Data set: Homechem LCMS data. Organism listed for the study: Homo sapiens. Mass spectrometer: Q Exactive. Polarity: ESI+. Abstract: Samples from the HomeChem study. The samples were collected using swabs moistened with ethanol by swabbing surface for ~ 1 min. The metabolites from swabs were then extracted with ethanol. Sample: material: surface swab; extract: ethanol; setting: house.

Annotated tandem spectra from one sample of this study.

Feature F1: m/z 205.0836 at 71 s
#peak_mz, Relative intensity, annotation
205.084, 10000, C10H14NaO3+ precursor
147.042, 7549, C7H8NaO2+ (loss of C3H6O)
163.112, 804, 
75.931, 589, 
142.166, 570, 
88.945, 468, 
ID: Ion formula C10H14NaO3+; adduct and structure open. Confidence 0.92.

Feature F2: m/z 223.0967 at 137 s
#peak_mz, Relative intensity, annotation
223.096, 10000, C12H15O4+ precursor
180.078, 1008, C10H12O3+•
205.084, 774, 
123.080, 773, C8H11O+ (loss of C4H4O3)
137.096, 637, C9H13O+ (loss of C3H2O3)
163.112, 591, 
151.076, 562, C9H11O2+ (loss of C3H4O2)
165.091, 544, C10H13O2+ (loss of C2H2O2)
205.122, 529, 
95.049, 495, C6H7O+ (loss of C6H8O3)
ID: Ion formula C12H15O4+; adduct and structure open. Confidence 0.92.

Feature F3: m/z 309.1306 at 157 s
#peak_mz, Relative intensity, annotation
309.131, 10000, C14H22NaO6+ precursor
234.086, 4617, C11H15NaO4+•
251.125, 381, C12H20NaO4+ (loss of C2H2O2)
205.122, 302, C13H17O2+ (loss of CH5NaO4)
219.063, 299, C10H12NaO4+ (loss of C4H10O2)
291.157, 274, 
278.113, 258, 
279.122, 241, 
135.081, 187, C9H11O+ (loss of C5H11NaO5)
ID: Ion C14H22NaO6+, likely [M+Na]+ of C14H22O6; structure open. Confidence 0.95.
Possible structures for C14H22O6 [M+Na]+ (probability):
COc1cc(CCCO)cc(OC)c1OC(CO)CO 52%
something else 48%

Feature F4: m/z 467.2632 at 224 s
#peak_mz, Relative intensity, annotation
467.259, 10000, C23H40NaO8+ precursor
351.177, 1599, C17H28NaO6+ (loss of C6H12O2)
449.254, 1205, 
223.130, 1038, C11H20NaO3+
265.140, 948, 
409.218, 682, C20H34NaO7+ (loss of C3H6O)
325.162, 639, C15H26NaO6+ (loss of C8H14O2)
267.121, 598, C12H20NaO5+
251.125, 579, C12H20NaO4+
365.191, 536, 
ID: Ion C23H40NaO8+, likely [M+Na]+ of C23H40O8; structure open. Confidence 0.94.

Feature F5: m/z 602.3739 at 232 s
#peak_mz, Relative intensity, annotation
215.128, 10000, C11H19O4+
89.060, 1489, C4H9O2+
259.154, 1105, C13H23O5+
125.096, 1000, C8H13O+
133.085, 970, C6H13O3+
303.180, 784, C15H27O6+
99.044, 629, C5H7O2+
522.659, 611, 
97.101, 595, C7H13+
165.125, 560, 
ID: Ion C27H56NO13+, likely [M+NH4]+ of C27H52O13; structure open. Confidence 0.96.
Possible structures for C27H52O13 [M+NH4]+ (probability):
O=C(O)CCCCCCCC(=O)OCCOCCOCCOCCOCCOCCOCCOCCOCCO (in silico) 15%
O=C(CCCCCCCC(=O)OCCOCCOCCOCCOCCO)OCCOCCOCCOCCO (in silico) 7%
something else 78%
